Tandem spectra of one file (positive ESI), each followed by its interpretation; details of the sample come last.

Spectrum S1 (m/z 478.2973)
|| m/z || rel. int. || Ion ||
|| 75.0265 || 10000 || C3H7S+ ||
|| 81.0700 || 768 || C6H9+ ||
|| 92.0527 || 2896 || C3H10NS+ ||
|| 95.0854 || 960 || C7H11+ ||
|| 107.0853 || 672 || C8H11+ ||
|| 109.1009 || 779 || C8H13+ ||
|| 124.0426 || 4543 || C3H10NO2S+ ||
|| 145.1008 || 673 || C11H13+ ||
|| 147.1167 || 782 || C11H15+ ||
|| 157.1008 || 675 || C12H13+ ||
|| 159.1169 || 979 || C12H15+ ||
|| 185.1324 || 764 || C14H17+ ||
|| 195.1177 || 765 || C15H15+ ||
|| 199.1483 || 829 || C15H19+ ||
|| 206.0845 || 961 || C8H16NO3S+ ||
|| 209.1325 || 1489 || C16H17+ ||
|| 211.1477 || 634 || C16H19+ ||
|| 223.1474 || 699 || C17H19+ ||
|| 227.1423 || 1014 || C16H19O+ ||
|| 305.2253 || 1366 ||  ||
|| 319.2415 || 1742 || C24H31+ ||
|| 323.2373 || 1206 || C23H31O+ ||
|| 333.2202 || 766 || C24H29O+ ||
|| 337.2524 || 2673 || C24H33O+ ||
|| 351.2319 || 2467 || C24H31O2+ ||
|| 369.2428 || 1344 || C24H33O3+ ||
|| 460.2883 || 1808 || C27H42NO3S+ loss of H2O ||
|| 478.2976 || 5708 || C27H44NO4S+ precursor ||
Best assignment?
Ion C27H44NO4S+, likely [M+H]+ of C27H43NO4S; structure open. Likely class: Steroids and steroid derivatives. RT = 4.6 min.
Ranked candidates for C27H43NO4S [M+H]+: CSCCNC(=O)CCC(C)C1CCC2C3C(=O)CC4CC(O)CCC4(C)C3CC(=O)C12C (in silico), p=14%; none of these, p=86%

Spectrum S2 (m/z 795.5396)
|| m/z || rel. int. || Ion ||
|| 145.1009 || 496 || C11H13+ ||
|| 189.9420 || 517 ||  ||
|| 225.9099 || 446 ||  ||
|| 235.1497 || 883 ||  ||
|| 253.1580 || 681 || C18H21O+ ||
|| 271.1685 || 2002 || C18H23O2+ ||
|| 317.2257 || 1037 || C24H29+ ||
|| 335.2362 || 3081 || C24H31O+ ||
|| 353.2473 || 10000 || C24H33O2+ ||
|| 354.2495 || 1088 ||  ||
|| 371.2578 || 3760 || C24H35O3+ ||
|| 389.2680 || 2400 || C24H37O4+ ||
Annotation?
The ion is C48H75O9+. Another ion of the same compound would help confirm this. RT = 4.6 min

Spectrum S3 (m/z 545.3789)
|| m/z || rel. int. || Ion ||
|| 56.0497 || 304 ||  ||
|| 67.0547 || 606 || C5H7+ ||
|| 74.0602 || 6152 || C3H8NO+ ||
|| 81.0697 || 624 || C6H9+ ||
|| 86.0965 || 1290 || C5H12N+ ||
|| 101.0709 || 342 ||  ||
|| 109.1010 || 718 || C8H13+ ||
|| 132.1019 || 2842 || C6H14NO2+ ||
|| 169.1337 || 372 ||  ||
|| 173.1170 || 664 || C9H17O3+ ||
|| 187.1440 || 3557 || C9H19N2O2+ ||
|| 215.1390 || 1493 || C10H19N2O3+ ||
|| 233.1495 || 10000 || C10H21N2O4+ ||
|| 234.1528 || 401 ||  ||
|| 545.3740 || 368 || C28H53N2O8+ precursor ||
Best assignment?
The ion is C28H53N2O8+. Likely class: Carboxylic acids and derivatives. RT = 4.7 min

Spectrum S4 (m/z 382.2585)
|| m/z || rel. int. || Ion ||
|| 60.0812 || 2441 || C3H10N+ ||
|| 67.0545 || 803 || C5H7+ ||
|| 79.0543 || 683 || C6H7+ ||
|| 81.0700 || 1742 || C6H9+ ||
|| 83.0856 || 309 ||  ||
|| 85.0284 || 6040 || C4H5O2+ ||
|| 91.0543 || 1050 || C7H7+ ||
|| 93.0699 || 1194 || C7H9+ ||
|| 95.0489 || 308 ||  ||
|| 95.0855 || 1348 || C7H11+ ||
|| 105.0700 || 941 || C8H9+ ||
|| 107.0854 || 564 || C8H11+ ||
|| 109.1011 || 730 || C8H13+ ||
|| 119.0855 || 1417 || C9H11+ ||
|| 121.1011 || 389 ||  ||
|| 133.1010 || 589 || C10H13+ ||
|| 135.1167 || 1008 || C10H15+ ||
|| 144.1020 || 848 || C7H14NO2+ ||
|| 161.1324 || 2455 || C12H17+ ||
|| 173.0442 || 564 || C7H9O5+ ||
|| 175.1480 || 349 ||  ||
|| 232.1178 || 10000 || C10H18NO5+ ||
|| 233.1213 || 482 ||  ||
|| 382.2591 || 6655 || C21H36NO5+ precursor ||
Identity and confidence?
CAR 14:3;O, C21H35NO5, [M+H]+; acylcarnitine by its class-specific fragments. RT = 4.7 min

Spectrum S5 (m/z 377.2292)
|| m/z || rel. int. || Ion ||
|| 69.0701 || 162 || C5H9+ ||
|| 81.0699 || 388 || C6H9+ ||
|| 85.0646 || 94 || C5H9O+ ||
|| 90.0550 || 117 ||  ||
|| 93.0699 || 126 || C7H9+ ||
|| 95.0856 || 180 || C7H11+ ||
|| 96.0891 || 117 ||  ||
|| 105.0697 || 123 || C8H9+ ||
|| 107.0855 || 381 || C8H11+ ||
|| 109.1007 || 172 || C8H13+ ||
|| 121.1010 || 113 || C9H13+ ||
|| 123.1171 || 95 || C9H15+ ||
|| 133.1010 || 137 || C10H13+ ||
|| 139.1116 || 161 || C9H15O+ ||
|| 145.1013 || 130 || C11H13+ ||
|| 149.1322 || 142 || C11H17+ ||
|| 151.0753 || 204 || C9H11O2+ ||
|| 159.1172 || 124 || C12H15+ ||
|| 191.1056 || 135 ||  ||
|| 242.2743 || 94 ||  ||
|| 257.0767 || 151 ||  ||
|| 259.1342 || 121 ||  ||
|| 267.1750 || 217 || C19H23O+ ||
|| 289.3204 || 107 ||  ||
|| 358.2732 || 563 ||  ||
|| 359.2205 || 1069 || C20H32NaO4+ loss of H2O ||
|| 360.2201 || 115 ||  ||
|| 377.2300 || 10000 || C20H34NaO5+ precursor ||
Best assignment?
Ion C20H34NaO5+, likely [M+Na]+ of C20H34O5; structure open. RT = 4.7 min.
Ranked candidates for C20H34O5 [M+Na]+: dinoprost, CCCCCC(O)C=CC1C(O)CC(O)C1CC=CCCCC(=O)O, p=30%; 5-F2c-IsoP, CCCCCC=CCC1C(O)CC(O)C1C=CC(O)CCCC(=O)O, p=6%; none of these, p=64%

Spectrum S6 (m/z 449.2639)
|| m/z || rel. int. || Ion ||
|| 55.0546 || 428 || C4H7+ ||
|| 67.0545 || 1133 || C5H7+ ||
|| 69.0701 || 704 || C5H9+ ||
|| 71.0858 || 1597 || C5H11+ ||
|| 79.0545 || 1226 || C6H7+ ||
|| 81.0337 || 365 || C5H5O+ ||
|| 81.0700 || 1412 || C6H9+ ||
|| 83.0492 || 1426 || C5H7O+ ||
|| 83.0856 || 315 || C6H11+ ||
|| 93.0698 || 1639 || C7H9+ ||
|| 95.0602 || 321 || C5H7N2+ ||
|| 95.0853 || 984 || C7H11+ ||
|| 97.0647 || 397 || C6H9O+ ||
|| 99.0803 || 1016 || C6H11O+ ||
|| 107.0853 || 359 || C8H11+ ||
|| 109.1009 || 952 || C8H13+ ||
|| 119.0850 || 880 || C9H11+ ||
|| 121.0395 || 1320 || C6H5N2O+ ||
|| 121.1009 || 361 || C9H13+ ||
|| 133.1012 || 399 || C10H13+ ||
|| 135.1167 || 398 || C10H15+ ||
|| 137.0958 || 321 || C9H13O+ ||
|| 139.0501 || 6802 || C6H7N2O2+ ||
|| 139.1116 || 2566 || C9H15O+ ||
|| 145.1008 || 350 || C11H13+ ||
|| 431.2518 || 1564 ||  ||
|| 431.3253 || 322 ||  ||
|| 449.2635 || 10000 || C24H37N2O6+ precursor ||
Best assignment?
Formula C24H36N2O6 ([M+H]+), rings plus double bonds: 8. No structure assigned. RT = 4.8 min

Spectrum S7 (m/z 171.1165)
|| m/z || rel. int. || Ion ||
|| 55.0547 || 236 || C4H7+ ||
|| 72.0446 || 335 ||  ||
|| 79.0543 || 119 ||  ||
|| 83.0855 || 199 || C6H11+ loss of C7H4 ||
|| 89.0710 || 424 ||  ||
|| 91.0542 || 139 || C7H7+ loss of C6H8 ||
|| 97.1011 || 142 ||  ||
|| 105.0699 || 135 || C8H9+ loss of C5H6 ||
|| 115.0541 || 106 ||  ||
|| 125.0963 || 101 ||  ||
|| 128.0620 || 417 || C10H8+• ||
|| 129.0698 || 923 || C10H9+ loss of C3H6 ||
|| 130.9664 || 113 ||  ||
|| 141.0697 || 279 || C11H9+ loss of C2H6 ||
|| 142.0776 || 372 || C11H10+• ||
|| 143.0855 || 2262 || C11H11+ loss of C2H4 ||
|| 144.0895 || 161 ||  ||
|| 148.9774 || 268 ||  ||
|| 155.0856 || 838 || C12H11+ loss of CH4 ||
|| 156.0935 || 3154 || C12H12+• ||
|| 157.0981 || 215 ||  ||
|| 169.1011 || 125 ||  ||
|| 171.1168 || 10000 || C13H15+ precursor ||
Annotation?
The ion is C13H15+. May be an in-source fragment. RT = 5.0 min

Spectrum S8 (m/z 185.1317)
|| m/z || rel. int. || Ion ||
|| 84.9598 || 159 ||  ||
|| 91.0542 || 122 ||  ||
|| 105.0699 || 161 || C8H9+ loss of C6H8 ||
|| 128.0622 || 142 ||  ||
|| 129.0698 || 516 || C10H9+ loss of C4H8 ||
|| 141.0694 || 119 ||  ||
|| 142.0776 || 656 || C11H10+• ||
|| 143.0854 || 1801 || C11H11+ loss of C3H6 ||
|| 155.0853 || 309 || C12H11+ loss of C2H6 ||
|| 156.0935 || 755 || C12H12+• ||
|| 157.1012 || 3577 || C12H13+ loss of C2H4 ||
|| 158.1047 || 153 ||  ||
|| 169.1008 || 367 || C13H13+ loss of CH4 ||
|| 170.1090 || 1738 || C13H14+• ||
|| 183.1171 || 116 ||  ||
|| 185.1324 || 10000 || C14H17+ precursor ||
What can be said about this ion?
The ion is C14H17+. RT = 5.0 min.
Ranked candidates: Chamazulene, CCc1ccc(C)c2ccc(C)c-2c1 as [M+H]+, p=30%; CC1=CC2=C(C)C3(CC3)C(C)C(O)C2=C1 as [M+H-H2O]+, p=4%; none of these, p=66%

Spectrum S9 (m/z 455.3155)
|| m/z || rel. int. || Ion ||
|| 60.0812 || 1395 ||  ||
|| 69.0701 || 2905 || C5H9+ ||
|| 81.0700 || 4021 || C6H9+ ||
|| 85.0285 || 4053 || C4H5O2+ ||
|| 93.0700 || 2634 || C7H9+ ||
|| 95.0854 || 5303 || C7H11+ ||
|| 105.0702 || 1279 || C8H9+ ||
|| 107.0854 || 3752 || C8H11+ ||
|| 109.1010 || 4084 || C8H13+ ||
|| 119.0853 || 2488 || C9H11+ ||
|| 121.1011 || 3406 || C9H13+ ||
|| 123.0801 || 1276 || C8H11O+ ||
|| 123.1168 || 1320 || C9H15+ ||
|| 131.0853 || 1176 || C10H11+ ||
|| 133.1011 || 4055 || C10H13+ ||
|| 135.1167 || 2971 || C10H15+ ||
|| 145.1011 || 2520 || C11H13+ ||
|| 147.1168 || 3235 || C11H15+ ||
|| 149.0961 || 10000 || C10H13O+ ||
|| 149.1322 || 1312 || C11H17+ ||
|| 159.1171 || 3987 || C12H15+ ||
|| 161.1329 || 985 || C12H17+ ||
|| 165.0908 || 2347 || C10H13O2+ ||
|| 173.1325 || 2483 || C13H17+ ||
|| 175.1478 || 1121 || C13H19+ ||
|| 185.1321 || 1285 || C14H17+ ||
|| 187.1481 || 2466 || C14H19+ ||
|| 455.3144 || 7002 || C29H43O4+ precursor ||
Best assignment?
The ion is C29H43O4+. Another ion of the same compound would help confirm this. RT = 5.0 min

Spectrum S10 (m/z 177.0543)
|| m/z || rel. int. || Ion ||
|| 69.0701 || 1427 ||  ||
|| 79.0543 || 1400 || C6H7+ loss of C4H2O3 ||
|| 81.0701 || 2649 ||  ||
|| 83.0856 || 1338 ||  ||
|| 89.0384 || 533 || C7H5+ loss of C3H4O3 ||
|| 91.0541 || 1571 || C7H7+ loss of C3H2O3 ||
|| 93.0699 || 3579 || C7H9+ loss of C3O3 ||
|| 95.0855 || 3748 ||  ||
|| 106.0412 || 561 ||  ||
|| 107.0492 || 4995 || C7H7O+ loss of C3H2O2 ||
|| 107.0855 || 5054 ||  ||
|| 109.1012 || 644 ||  ||
|| 117.0334 || 1739 || C8H5O+ loss of C2H4O2 ||
|| 117.0698 || 671 ||  ||
|| 119.0859 || 612 ||  ||
|| 121.0647 || 1787 || C8H9O+ loss of C2O2 ||
|| 121.1011 || 8113 ||  ||
|| 131.0853 || 1715 ||  ||
|| 133.1016 || 686 ||  ||
|| 135.0800 || 1255 ||  ||
|| 135.1168 || 2399 ||  ||
|| 145.0282 || 4653 || C9H5O2+ loss of CH4O ||
|| 149.0234 || 10000 || C8H5O3+ loss of C2H4 ||
|| 149.0596 || 1541 || C9H9O2+ loss of CO ||
|| 149.0958 || 797 ||  ||
|| 149.1325 || 785 ||  ||
|| 159.1167 || 1450 ||  ||
|| 177.0548 || 3273 || C10H9O3+ precursor ||
What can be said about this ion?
The ion is C10H9O3+. RT = 5.0 min.
Ranked candidates for C10H10O4 [M+H-H2O]+: Monoethyl phthalate, CCOC(=O)c1ccccc1C(=O)O, p=18%; none of these, p=82%

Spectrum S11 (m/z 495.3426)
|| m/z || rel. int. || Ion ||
|| 58.0656 || 748 || C3H8N+ ||
|| 81.0700 || 390 ||  ||
|| 82.0653 || 1251 || C5H8N+ ||
|| 84.0809 || 10000 || C5H10N+ ||
|| 95.0854 || 402 || C7H11+ ||
|| 100.1120 || 2427 || C6H14N+ ||
|| 114.1277 || 810 || C7H16N+ ||
|| 126.0913 || 381 ||  ||
|| 128.0707 || 4287 || C6H10NO2+ ||
|| 128.1069 || 3003 || C7H14NO+ ||
|| 130.0864 || 2285 || C6H12NO2+ ||
|| 166.1591 || 4558 || C11H20N+ ||
|| 167.0703 || 732 || C9H11O3+ ||
|| 183.1856 || 5776 || C11H23N2+ ||
|| 192.1382 || 1483 || C12H18NO+ ||
|| 210.1489 || 1177 || C12H20NO2+ ||
|| 255.1702 || 9629 || C13H23N2O3+ ||
|| 256.1729 || 379 ||  ||
|| 261.1484 || 1064 || C16H21O3+ ||
|| 320.2228 || 1846 || C19H30NO3+ ||
|| 331.2251 || 764 ||  ||
|| 334.2378 || 2019 || C20H32NO3+ ||
|| 414.3002 || 421 || C26H40NO3+ loss of CH7NO3 ||
|| 432.3100 || 3027 || C26H42NO4+ loss of CH5NO2 ||
|| 449.3331 || 705 ||  ||
|| 477.3322 || 3196 || C27H45N2O5+ loss of H2O ||
|| 478.3353 || 354 ||  ||
|| 495.3453 || 4675 || C27H47N2O6+ precursor ||
What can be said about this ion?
The ion is C27H47N2O6+. Likely class: Carboxylic acids and derivatives. RT = 5.1 min

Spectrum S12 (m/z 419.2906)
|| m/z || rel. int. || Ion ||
|| 67.0545 || 1346 || C5H7+ ||
|| 69.0701 || 724 || C5H9+ ||
|| 70.0654 || 10000 || C4H8N+ ||
|| 81.0701 || 2173 || C6H9+ ||
|| 95.0855 || 1560 || C7H11+ ||
|| 107.0855 || 1126 || C8H11+ ||
|| 109.1012 || 2023 || C8H13+ ||
|| 112.0756 || 6035 || C6H10NO+ ||
|| 119.0855 || 618 || C9H11+ ||
|| 121.1012 || 1650 || C9H13+ ||
|| 129.1024 || 2678 || C6H13N2O+ ||
|| 133.1011 || 572 || C10H13+ ||
|| 135.0802 || 600 || C9H11O+ ||
|| 135.1168 || 1252 || C10H15+ ||
|| 145.1013 || 640 || C11H13+ ||
|| 147.0804 || 1561 || C10H11O+ ||
|| 151.0752 || 576 || C9H11O2+ ||
|| 157.1013 || 1285 || C12H13+ ||
|| 159.1168 || 562 || C12H15+ ||
|| 163.0756 || 672 || C10H11O2+ ||
|| 171.1174 || 693 || C13H15+ ||
|| 175.0756 || 1334 || C11H11O2+ ||
|| 175.1116 || 1215 || C12H15O+ ||
|| 185.1318 || 721 || C14H17+ ||
|| 227.1793 || 607 || C17H23+ ||
|| 273.1844 || 739 || C18H25O2+ ||
|| 342.2417 || 1149 || C22H32NO2+ loss of C2H7NO2 ||
|| 401.2788 || 2666 || C24H37N2O3+ loss of H2O ||
What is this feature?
Precursor ion composition C24H39N2O4+; no structure assigned. RT = 5.1 min

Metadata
Source: Homo sapiens
Instrument: Q Exactive
Preparation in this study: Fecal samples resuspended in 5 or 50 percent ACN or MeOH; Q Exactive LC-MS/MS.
Material: feces
Extract: 5% acetonitrile
Dataset: Fecal characterization test dataset
Repository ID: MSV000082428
